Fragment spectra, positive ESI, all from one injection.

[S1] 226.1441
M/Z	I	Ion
76.0396	2769	C2H6NO2+
81.0701	1229	C6H9+
83.0494	362
93.0700	253
95.0492	237
95.0857	208
107.0857	746	C8H11+
109.0650	324
109.1014	10000	C8H13+
112.0758	527	C6H10NO+
123.1170	3381	C9H15+
124.0759	451	C7H10NO+
133.1014	518	C10H13+
151.1120	1224	C10H15O+
158.0814	878	C7H12NO3+
170.0815	791	C8H12NO3+
180.1025	321
180.1384	1863	C11H18NO+
208.0975	256
208.1332	416	C12H18NO2+
226.1441	2070	C12H20NO3+ precursor
Result: Ion formula C12H20NO3+; adduct and structure open. Likely class: Carboxylic acids and derivatives. Estimated probability 1.00. Observed at 139 s.

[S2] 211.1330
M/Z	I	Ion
79.0544	383	C6H7+
81.0339	397
81.0702	684	C6H9+
83.0494	343	C5H7O+
85.0650	338	C5H9O+
91.0544	1172	C7H7+
93.0701	2113	C7H9+
95.0493	652	C6H7O+
95.0855	366	C7H11+
105.0701	1229	C8H9+
107.0856	789	C8H11+
109.0650	971	C7H9O+
109.1012	322	C8H13+
110.0969	227
119.0857	729	C9H11+
121.1013	316	C9H13+
123.1172	216	C9H15+
131.0856	805	C10H11+
133.1014	10000	C10H13+
135.0443	230
136.0478	491
137.0599	644	C8H9O2+
147.0806	433
147.1170	2515	C11H15+
149.0966	271	C10H13O+
150.0918	231
151.0761	472	C9H11O2+
151.1120	6543	C10H15O+ (piece *C1CCC(=O)C1CC=CCC)
155.0705	1760	C8H11O3+ (piece *CC1C(=O)CCC1CC(=O)O)
157.1010	317	C12H13+
165.0548	256
165.0909	497
165.1277	627	C11H17O+
175.1120	1534	C12H15O+
193.1224	3049	C12H17O2+
211.1319	2212	C12H19O3+ precursor
Result: Neutral formula C12H18O3 ([M+H]+); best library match Jasmonic acid, SMILES CCC=CCC1C(=O)CCC1CC(=O)O. Compound class: Lipids and lipid-like molecules > Fatty Acyls. Observed at 139 s.

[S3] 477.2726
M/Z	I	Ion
86.0965	1370	C5H12N+
101.0711	833	C4H9N2O+
116.0708	6372	C5H10NO2+
120.0809	6333	C8H10N+
142.1228	247
143.1179	291
187.1443	10000	C9H19N2O2+
215.1395	5625	C10H19N2O3+
263.1394	8042	C14H19N2O3+
301.0705	302
317.1863	539	C18H25N2O3+
362.2083	965	C19H28N3O4+
477.2798	217
Result: C24H37N4O6+; most likely C24H36N4O6 as [M+H]+. No structure assigned. Likely class: Polypeptides. Estimated probability 0.96. Observed at 139 s.
Possible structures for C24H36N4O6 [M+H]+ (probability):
  CCC(C)C(NC(=O)C(N)C(C)O)C(=O)NC(Cc1ccccc1)C(=O)N1CCCC1C(=O)O (in silico) (13%)
  CC(C)CC(NC(=O)C(N)C(C)O)C(=O)NC(Cc1ccccc1)C(=O)N1CCCC1C(=O)O (in silico) (8%)
  none of these (79%)

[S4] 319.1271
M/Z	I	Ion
79.0544	199	C6H7+
81.0702	245	C6H9+
86.0968	251	C5H12N+
93.0700	273	C7H9+
95.0858	184	C7H11+
105.0701	204	C8H9+
107.0855	249	C8H11+
119.0857	171	C9H11+
121.1015	211	C9H13+
125.0962	257	C8H13O+
130.0653	210	C9H8N+
131.0687	209
131.0851	177	C10H11+
132.0810	265	C9H10N+
133.0843	182
133.1013	251	C10H13+
143.1064	202	C8H15O2+
144.0810	378	C10H10N+
145.0845	480
145.1013	207	C11H13+
147.0803	167	C10H11O+
159.0919	696	C10H11N2+
159.1175	371	C12H15+
160.0954	981
170.0604	212	C11H8NO+
171.0636	233	C6H12NaO4+
201.1277	156
201.1636	204
219.1378	841
231.1105	2037	C11H16N2NaO2+
232.0947	624	C11H15NNaO3+
277.1158	251	C12H18N2NaO4+
301.1175	235
301.1530	225
302.1583	1285
319.1270	10000	C14H20N2NaO5+ precursor
Result: C14H20N2NaO5+; most likely C14H20N2O5 as [M+Na]+. No structure assigned. Likely class: Carboxylic acids and derivatives. This ion alone may not settle the call. Estimated probability 0.92. Observed at 139 s.

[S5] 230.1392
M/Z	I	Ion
76.0397	545	C2H6NO2+
81.0702	2764	C6H9+
95.0857	219
99.0806	10000	C6H11O+
109.1014	2646	C8H13+
137.0963	662	C9H13O+
155.1070	377
156.0658	857	C7H10NO3+
166.1229	615	C10H16NO+
173.1177	581	C9H17O3+
212.1284	1553	C11H18NO3+
230.1392	2394	C11H20NO4+ precursor
Result: Ion formula C11H20NO4+; adduct and structure open. Likely class: Carboxylic acids and derivatives. Estimated probability 1.00. Observed at 142 s.

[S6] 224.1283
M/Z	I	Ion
76.0396	1893	C2H6NO2+
79.0545	2282	C6H7+
81.0702	745	C6H9+
82.0735	663
91.0544	557	C7H7+
93.0700	3698	C7H9+
97.9686	281
105.0700	2138	C8H9+
107.0857	5620	C8H11+
113.9639	1547
116.0492	369
121.0648	387
121.1013	6241	C9H13+
123.1169	441	C9H15+
124.1206	514
131.0860	1146	C10H11+
132.0809	309
135.0272	327
137.9646	398
141.9590	1354
142.0502	636	C6H8NO3+
142.1308	776
145.0527	335
148.0216	1282
149.0964	10000	C10H13O+
155.9750	646
159.9695	536
160.0393	285
163.0948	448
177.9568	303
178.1227	1282	C11H16NO+
182.0810	522	C9H12NO3+
200.9730	542
206.0282	896
206.1172	388
224.1268	2452	C12H18NO3+ precursor
Result: Best ion formula, uncertain: C12H18NO3+. This ion alone may not settle the call. Estimated probability 0.86. Observed at 142 s.

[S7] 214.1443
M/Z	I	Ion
91.0546	364
93.0701	1733	C7H9+
99.0442	1434	C5H7O2+
107.0858	372
111.0442	678	C6H7O2+
117.0699	626	C9H9+
125.0963	1742	C8H13O+
135.0806	1682	C9H11O+
153.0912	2142	C9H13O2+
154.0865	967	C8H12NO2+
168.1017	280
178.1225	349
196.1334	10000	C11H18NO2+
214.1441	7876	C11H20NO3+ precursor
Result: Ion formula C11H20NO3+; adduct and structure open. Estimated probability 0.99. Observed at 143 s.

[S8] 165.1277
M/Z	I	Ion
79.0545	423	C6H7+
81.0701	2354	C6H9+
83.0494	776	C5H7O+
83.0858	4514	C6H11+
91.0543	622	C7H7+
93.0700	575	C7H9+
95.0126	112
95.0491	580	C6H7O+
95.0856	3755	C7H11+
105.0700	1057	C8H9+
107.0489	114
107.0857	2539	C8H11+
109.0650	3186	C7H9O+
109.1014	914	C8H13+
110.0727	249
119.0493	600
119.0855	1200	C9H11+
121.1013	1006	C9H13+
123.0442	150
123.0806	3030	C8H11O+
123.1169	2068	C9H15+
133.9391	91
135.1164	160
137.0963	411	C9H13O+
137.1327	2339	C10H17+
147.0442	2654
147.0810	230
147.1171	608	C11H15+
165.1276	10000	C11H17O+ precursor
Result: Ion formula C11H17O+; adduct and structure open. Estimated probability 1.00. Observed at 145 s.

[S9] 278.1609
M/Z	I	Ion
91.0543	303
93.0701	238
97.0648	206
97.1014	370
107.0858	448	C8H11+
109.1014	430	C8H13+
125.0963	640	C8H13O+
126.0223	280
127.1119	795	C8H15O+
133.1014	997	C10H13+
135.0803	240
151.1119	725	C10H15O+
153.0911	1252	C9H13O2+
161.0966	438	C11H13O+
169.1227	320
171.1017	1331	C9H15O3+
179.1068	1041	C11H15O2+
189.0912	308
189.1123	782	C9H17O4+
197.1175	10000	C11H17O3+
207.1019	359
215.1282	7173	C11H19O4+
225.1125	1852	C12H17O4+
243.1229	1033	C12H19O5+
260.1266	423
260.1652	215
Result: C12H24NO6+; most likely C12H20O6 as [M+NH4]+. No structure assigned. Estimated probability 0.95. Observed at 147 s.
Possible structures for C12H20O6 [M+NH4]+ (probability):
  O=C(O)CCCCCCCC(=O)CC(O)C(=O)O (in silico) (14%)
  8-[(2S,4S)-2,4-dihydroxy-3-oxooxolan-2-yl]octanoic acid, O=C(O)CCCCCCCC1(O)OCC(O)C1=O (9%)
  none of these (77%)

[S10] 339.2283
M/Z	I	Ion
81.0705	157	C6H9+
84.0810	327	C5H10N+
87.0756	91
107.0861	135	C8H11+
111.0792	97
114.0109	119
121.1007	93
133.1016	233	C10H13+
164.0704	139	C9H10NO2+
165.0740	103
169.0357	224
184.0877	152
221.0794	161
257.1551	151
275.2126	224	C17H27N2O+
276.1960	607	C17H26NO2+
279.2078	224	C16H27N2O2+
303.2073	623	C18H27N2O2+
321.1693	450
321.2177	2688	C18H29N2O3+
339.2284	10000	C18H31N2O4+ precursor
Result: C18H31N2O4+; most likely C18H30N2O4 as [M+H]+. No structure assigned. Estimated probability 0.76. Observed at 147 s.
Possible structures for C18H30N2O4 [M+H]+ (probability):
  CCC=CCC1C(=O)CCC1CC(=O)NC(CCCCN)C(=O)O (in silico) (12%)
  none of these (88%)

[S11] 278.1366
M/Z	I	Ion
85.0286	182
98.0216	231
133.1010	166
136.0618	281
179.1069	221
194.0787	927	C8H13NNaO3+
197.1175	279
213.9215	195
215.1271	235
225.1129	192
243.1233	243
260.1263	8149	C13H19NNaO3+
260.2000	768
278.1369	10000	C13H21NNaO4+ precursor
Result: C13H21NNaO4+; most likely C13H21NO4 as [M+Na]+. No structure assigned. Likely class: Carboxylic acids and derivatives. Estimated probability 0.92. Observed at 152 s.

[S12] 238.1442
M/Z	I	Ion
76.0397	1589	C2H6NO2+
79.0544	242
81.0702	201
91.0544	303
93.0701	3267	C7H9+
105.0701	626	C8H9+
107.0857	1945	C8H11+
110.0603	768	C6H8NO+
119.0857	1735	C9H11+
121.0656	345
121.1014	10000	C9H13+
135.0808	201
135.1170	4573	C10H15+
145.1014	1262	C11H13+
156.0658	3948	C7H10NO3+
163.1120	4355	C11H15O+
192.1382	707	C12H18NO+
238.1443	1602	C13H20NO3+ precursor
Result: Ion formula C13H20NO3+; adduct and structure open. Likely class: Carboxylic acids and derivatives. Estimated probability 0.99. Observed at 152 s.

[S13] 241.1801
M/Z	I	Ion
81.0702	690	C6H9+
83.0495	217
83.0859	403	C6H11+
85.0649	271
93.0702	484	C7H9+
95.0855	648	C7H11+
97.0649	210
99.0805	337
105.0700	237
107.0858	834	C8H11+
109.0650	1169	C7H9O+
111.0807	375
119.0856	211
121.1014	838	C9H13+
123.0804	447	C8H11O+
123.1171	957	C9H15+
127.0756	2418	C7H11O2+
129.0549	256
129.0913	312
135.1169	397
137.1328	1026	C10H17+
139.1120	617	C9H15O+
145.1011	263
147.1173	233
157.0862	242
163.1116	527	C11H15O+
165.1277	10000	C11H17O+
167.1072	584	C10H15O2+
178.1230	206
181.1225	468	C11H17O2+
183.1382	2133	C11H19O2+
195.1384	439	C12H19O2+
206.1179	258
224.1292	307
Result: Ion formula C14H25O3+; adduct and structure open. Estimated probability 1.00. Observed at 152 s.

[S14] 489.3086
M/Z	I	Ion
86.0966	8975	C5H12N+
116.0707	3831	C5H10NO2+
120.0809	5215	C8H10N+
199.1804	212
229.1550	5493	C11H21N2O3+
233.1652	10000	C14H21N2O+
261.1601	8296	C15H21N2O2+
263.1401	226
329.2234	256
374.2434	930	C21H32N3O3+
Result: C26H41N4O5+; most likely C26H40N4O5 as [M+H]+. No structure assigned. Likely class: Polypeptides. Estimated probability 0.99. Observed at 154 s.
Possible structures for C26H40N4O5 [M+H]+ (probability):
  CCC(C)C(N)C(=O)NC(Cc1ccccc1)C(=O)NC(C(=O)N1CCCC1C(=O)O)C(C)CC (in silico) (9%)
  CCC(C)C(N)C(=O)NC(Cc1ccccc1)C(=O)NC(CC(C)C)C(=O)N1CCCC1C(=O)O (in silico) (3%)
  CCC(C)C(NC(=O)C(Cc1ccccc1)NC(=O)C(N)CC(C)C)C(=O)N1CCCC1C(=O)O (in silico) (3%)
  none of these (85%)

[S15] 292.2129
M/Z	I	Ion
79.0546	539	C6H7+
81.0338	277
81.0700	289
83.0858	615	C6H11+
87.0443	514	C4H7O2+
91.0545	282
93.0701	1858	C7H9+
95.0493	936	C6H7O+
95.0857	1492	C7H11+
97.0650	618	C6H9O+
99.0443	364
99.0806	694	C6H11O+
105.0701	281
109.1011	312
111.0806	5591	C7H11O+
113.0597	307
115.0392	514	C5H7O3+
121.0649	551	C8H9O+
123.0806	2225	C8H11O+
130.0653	1179
131.0494	378
137.0963	575	C9H13O+
139.0755	10000	C8H11O2+
141.0913	334
155.1068	1284	C9H15O2+
157.0861	1232	C8H13O3+
161.1328	311
172.0758	521
175.1486	236
193.1593	235
195.1383	1693	C12H19O2+
203.1432	261
221.1540	2102	C14H21O2+
239.1646	946	C14H23O3+
247.1080	495
Result: C14H30NO5+; most likely C14H26O5 as [M+NH4]+. No structure assigned. Estimated probability 0.94. Observed at 154 s.
Possible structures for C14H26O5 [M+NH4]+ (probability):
  CCCCCC(O)C1CC(O)C(CCCC(=O)O)O1 (15%)
  none of these (85%)

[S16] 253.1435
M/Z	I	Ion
81.0702	629	C6H9+
91.0546	963	C7H7+
93.0699	657	C7H9+
95.0494	333	C6H7O+
95.0857	433	C7H11+
105.0700	976	C8H9+
107.0857	986	C8H11+
109.0648	887	C7H9O+
117.0701	3408
119.0857	2172	C9H11+
121.1010	356	C9H13+
129.0700	542	C10H9+
131.0497	321
131.0856	491	C10H11+
133.0651	365
133.1015	1516	C10H13+
135.0806	1733	C9H11O+
143.0854	829	C11H11+
145.0650	509
145.1015	591	C11H13+
147.0806	379	C10H11O+
147.1169	614	C11H15+
151.0756	306
157.1015	1094	C12H13+
161.0964	1555	C11H13O+
161.1326	492	C12H17+
163.0756	5894	C10H11O2+
171.1169	2656	C13H15+
175.1121	945	C12H15O+
178.1308	374
189.1276	5742	C13H17O+
199.1120	1218	C14H15O+
207.1383	6343	C13H19O2+
212.0893	873
217.1228	8159	C14H17O2+
235.1331	10000	C14H19O3+
Result: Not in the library, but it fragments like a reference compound (CC1C(=O)OC2C1CCC1(C)C(=O)C(=O)C(O)C(C)C21) offset by -27.9949 = -CO. 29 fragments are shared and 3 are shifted. Ion C14H21O4+, neutral C14H20O4. The scaffold is a hypothesis. Observed at 155 s.

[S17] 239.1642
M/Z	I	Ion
79.0544	2195	C6H7+
81.0701	2103	C6H9+
87.0443	6411	C4H7O2+
91.0545	1609	C7H7+
93.0702	2125	C7H9+
95.0493	1343	C6H7O+
95.0857	8174	C7H11+
97.0649	3264	C6H9O+
99.0441	1565	C5H7O2+
99.0807	2952	C6H11O+
105.0702	3081	C8H9+
107.0855	1611	C8H11+
109.1013	5654	C8H13+
113.0598	5659	C6H9O2+
115.0391	3728	C5H7O3+
119.0857	3774	C9H11+
121.1012	1265	C9H13+
123.0806	6758	C8H11O+
125.0598	2144	C7H9O2+
133.1013	1782	C10H13+
134.0966	6768
137.0963	2712	C9H13O+
141.0913	1229	C8H13O2+
147.0808	1688
147.1172	1316	C11H15+
151.0758	2881	C9H11O2+
155.1071	1256	C9H15O2+
161.1329	3032	C12H17+
175.1487	2932	C13H19+
179.1437	1274	C12H19O+
185.1326	1600	C14H17+
193.1589	5098	C13H21O+
197.1289	1420
203.1435	2754	C14H19O+
221.1538	10000	C14H21O2+
239.1653	1372	C14H23O3+ precursor
Result: Ion formula C14H23O3+; adduct and structure open. Estimated probability 1.00. Observed at 155 s.

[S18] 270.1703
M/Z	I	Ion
76.0396	10000	C2H6NO2+
79.0545	2167	C6H7+
81.0702	1475	C6H9+
83.0494	1031	C5H7O+
91.0544	1103	C7H7+
93.0701	4690	C7H9+
95.0493	449	C6H7O+
95.0857	933	C7H11+
97.0650	1276	C6H9O+
100.0393	381
105.0700	490	C8H9+
107.0494	428	C7H7O+
107.0857	3999	C8H11+
109.0650	270
117.0700	651	C9H9+
118.0500	848	C4H8NO3+
119.0857	648	C9H11+
121.0652	363
121.1013	973	C9H13+
123.0806	329
131.0857	729	C10H11+
133.1014	4368	C10H13+
135.0809	669	C9H11O+
135.1170	9175	C10H15+
136.0757	296
149.1327	6670	C11H17+
151.1119	1906	C10H15O+
153.1276	4192	C10H17O+
159.1170	1707	C12H15+
177.1276	7451	C12H17O+
182.0814	487	C9H12NO3+
195.1382	1252	C12H19O2+
206.1543	1857	C13H20NO+
224.1647	275
252.1597	4211	C14H22NO3+
270.1699	3347	C14H24NO4+ precursor
Result: C14H24NO4+; most likely C14H23NO4 as [M+H]+. No structure assigned. Likely class: Carboxylic acids and derivatives. Estimated probability 0.71. Observed at 156 s.
Possible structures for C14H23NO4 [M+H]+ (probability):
  CCCCCC1C(=O)CCC1CC(=O)NCC(=O)O (in silico) (12%)
  none of these (88%)

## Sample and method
Species: Mus musculus
Acquired on: Q Exactive
Preparation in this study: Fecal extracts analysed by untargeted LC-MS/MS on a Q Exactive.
Material: feces
Medium: normal chow diet
Treatment: BSH active (BSH+)
Title: BSH diet mouse fecal QE
